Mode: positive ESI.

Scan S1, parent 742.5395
81.068	11
89.059	6
109.100	9
113.135	6
118.087	8 [C5H12NO2+]
163.149	6 [C12H19+]
184.075	51
198.151	6
209.107	6
216.066	6 [C12H10NO3+]
258.851	7
308.222	6 [C18H30NO3+]
310.300	6
313.276	10 [C22H35N+•]
446.304	6 [C23H45NO5P+]
468.118	7
601.027	7
601.519	8 [C39H69O4+]
602.517	10 [C38H68NO4+]
603.537	46 [C39H71O4+]
604.538	9
605.549	100 [C39H73O4+]
605.634	6
725.736	6
738.551	9
739.547	8
740.499	8
740.535	12
Ion formula C41H77NO8P+; adduct and structure open. Likely class: Glycerophospholipids. RT 670 s.

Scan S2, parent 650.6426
95.084	6
182.896	6
184.076	10
184.126	6
185.082	8
215.141	6
252.272	11
263.255	11
264.269	100 [C18H34N+]
265.270	9
280.266	8
282.280	23 [C18H36NO+]
283.287	6
284.283	6
293.174	6
307.187	6
327.309	6
337.279	6
368.387	10
370.363	6
432.742	7
567.295	6
577.458	8
632.636	8 [C42H82NO2+ loss of H2O]
647.502	8
647.587	11
648.543	6
648.621	9
[M+H]+ of Cer 18:1;O2/24:0, C42H83NO3 (rule-based lipid annotation). Double-bond positions are not determined. RT 615 s.

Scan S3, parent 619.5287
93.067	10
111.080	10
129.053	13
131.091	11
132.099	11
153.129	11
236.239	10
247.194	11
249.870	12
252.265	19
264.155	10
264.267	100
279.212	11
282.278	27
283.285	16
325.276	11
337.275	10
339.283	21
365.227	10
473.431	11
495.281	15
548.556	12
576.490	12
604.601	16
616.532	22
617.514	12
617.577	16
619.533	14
Unassigned. RT 741 s.

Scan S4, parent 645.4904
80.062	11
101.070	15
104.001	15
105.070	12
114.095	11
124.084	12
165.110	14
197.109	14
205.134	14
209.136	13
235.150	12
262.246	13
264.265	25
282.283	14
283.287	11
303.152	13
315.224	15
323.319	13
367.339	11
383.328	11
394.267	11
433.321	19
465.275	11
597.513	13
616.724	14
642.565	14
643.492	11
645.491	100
Not annotated. RT 613 s.

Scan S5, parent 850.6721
116.099	17
156.108	21
170.126	17
172.113	19 [C12H14N+]
175.141	26
184.073	48
228.200	17
229.147	16 [C15H19NO+•]
260.226	23
284.000	16
286.222	17
311.294	16 [C20H39O2+]
323.294	17 [C21H39O2+]
335.258	17 [C21H35O3+]
342.132	21
400.321	17 [C26H42NO2+]
527.410	17
531.141	16
562.405	17 [C33H57NO4P+]
564.486	17
575.503	16 [C37H67O4+]
659.587	17 [C42H77NO4+•]
685.406	22
709.612	17
762.432	18
789.525	20
848.626	19
850.677	100 [precursor]
Lipid: PC O-42:5 (C50H92NO7P, [M+H]+). Sum composition; the individual chains are not resolved. RT 745 s.

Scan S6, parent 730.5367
101.072	4
117.091	3
184.072	57
185.084	3
192.114	4
207.066	4
225.089	3
265.278	3
334.377	4
338.275	5
339.286	7
345.181	3
490.304	3
589.535	4 [C35H74O4P+]
591.540	6
592.528	8
685.434	48
686.438	100
686.696	5
686.868	4
687.437	43
688.446	8
689.451	4
689.851	5
727.398	3
727.456	4
728.486	4
730.528	5
phosphatidylcholine; PC 32:2; C40H76NO8P; [M+H]+. Only the total of carbons and double bonds is known. RT 725 s.

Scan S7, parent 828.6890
104.925	3
165.144	3
184.074	100
184.120	3
185.074	4
186.079	3
232.090	3
264.268	7 [C18H34N+]
284.003	3
464.295	3
628.597	5
629.602	5
630.610	9
631.624	4
646.618	12
647.613	4
648.624	10
687.624	3
688.577	3
690.657	4
808.665	5
809.667	6
810.676	10 [C48H93NO6P+ loss of H2O]
811.684	9
812.671	4
826.585	4
826.657	4
828.683	5 [precursor]
[M+H]+ of PC O-40:2, C48H94NO7P (rule-based lipid annotation). Only the total of carbons and double bonds is known. RT 579 s.

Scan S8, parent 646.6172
101.072	9
119.084	8
120.028	10
124.085	9
141.069	8 [C11H9+]
148.084	10
167.095	9
186.092	8
249.217	9
255.170	9
263.945	10
264.269	100 [C18H34N+]
265.274	20
282.278	29
311.199	9
335.227	10
364.335	9
370.301	8
419.238	8
466.417	10
480.507	8
536.561	10
604.511	8
611.587	12
643.289	10
644.313	10
644.455	8
644.602	10
[M+H]+ of Cer 18:1;O2/24:2, C42H79NO3 (rule-based lipid annotation). Double-bond positions are not determined. RT 644 s.

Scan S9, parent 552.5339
121.103	5
132.110	5
180.180	5
226.251	7
243.232	5 [C15H31O2+]
250.251	9
252.269	19 [C17H34N+]
253.270	9
264.269	100 [C18H34N+]
265.270	17
268.265	8 [C17H34NO+]
268.303	7
271.277	7
278.281	11
279.297	8
282.279	36 [C18H36NO+]
283.286	5
284.297	5
296.296	6 [C19H38NO+]
298.306	5
311.293	17
361.329	5
441.226	8
497.277	33
498.284	13
504.522	4
515.435	5
550.630	56
Fragments are those of a ceramide. Mass fits Cer 18:1;O2/17:0, C35H69NO3, as [M+H]+. Double-bond positions are not determined. RT 658 s.

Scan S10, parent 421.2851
86.031	2
112.088	2
118.892	2
123.931	2
137.100	3
149.023	3
210.069	2
223.086	5 [C14H11N2O+]
225.112	2
238.075	4
239.078	3
250.811	2
251.082	100 [C15H11N2O2+]
252.086	18
261.108	2
276.149	2
291.153	3
308.152	9
309.161	9 [C19H21N2O2+]
310.164	3
321.159	4
350.198	15 [C22H26N2O2+•]
351.199	3
419.273	3
421.283	7 [precursor]
Likely formula C27H36N2O2 ([M+H]+, ion C27H37N2O2+). Likely class: Anthracenes. RT 637 s.
Possible structures for C27H36N2O2 [M+H]+ (probability): 0.10 1-(2-ethylhexylamino)-4-(pentylamino)anthracene-9,10-dione, CCCCCNc1ccc(NCC(CC)CCCC)c2c1C(=O)c1ccccc1C2=O; 0.09 CCCCCCCCNc1ccc(NCCCCC)c2c1C(=O)c1ccccc1C2=O (in silico); 0.09 CCCCC(CC)CNc1ccc(NCCC(C)C)c2c1C(=O)c1ccccc1C2=O; 0.72 other

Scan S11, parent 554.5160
86.094	3
97.126	2
119.087	3
211.217	3
252.268	27 [C17H34N+]
253.273	3
254.283	3
264.269	100 [C18H34N+]
265.273	17
270.280	6 [C17H36NO+]
270.317	4
272.261	4
280.262	3
282.280	11 [C18H36NO+]
283.276	6
284.301	3
287.198	2
298.311	2
311.294	7 [C20H39O2+]
322.354	3
508.546	9
510.564	3
518.483	4
534.564	6
536.504	6 [C34H66NO3+ loss of H2O]
551.522	3
551.629	7
552.642	3
Likely formula C34H67NO4 ([M+H]+, ion C34H68NO4+). RT 739 s.

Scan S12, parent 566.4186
98.984	5 [H4O4P+]
109.105	6
111.066	5
125.080	6
133.099	5
139.150	5
143.089	5
149.134	5
155.012	10
166.088	5
179.069	5
199.168	5
216.063	9 [C5H15NO6P+]
250.078	5
263.110	5
264.269	6 [C18H34N+]
265.280	7
282.277	7
284.293	5
331.364	5
394.410	25
395.410	8
425.398	100 [C27H53O3+]
425.478	5
426.402	34
427.410	7
517.409	6
523.413	5 [C28H60O6P+ loss of HNCO]
[M+H]+ of LPE 24:0, C29H60NO7P (rule-based lipid annotation). The spectrum gives chain length, not branching or attachment site. RT 598 s.

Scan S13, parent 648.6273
113.016	9
116.071	7 [C5H10NO2+]
124.091	7
125.098	7
128.104	6
149.136	6
184.078	6
211.205	6 [C14H27O+]
237.080	7
250.259	8
252.268	16
264.269	100 [C18H34N+]
265.271	21
266.275	8
282.278	19
317.165	8
349.346	7 [C24H45O+]
380.368	6
535.322	8
545.493	6
570.614	6
600.604	6
612.611	6 [C42H78NO+ loss of 2 H2O]
614.617	8
630.614	11
631.627	9
645.595	12
646.633	10
Cer 18:1;O2/24:1, C42H81NO3, [M+H]+; ceramide by its class-specific fragments. RT 712 s.

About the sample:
Source given for the study: Homo sapiens
Acquired on: maXis
Material: fermented food
Food sample: FF5
Title: CF Sputum vs. Food
Keywords: sputum
Repository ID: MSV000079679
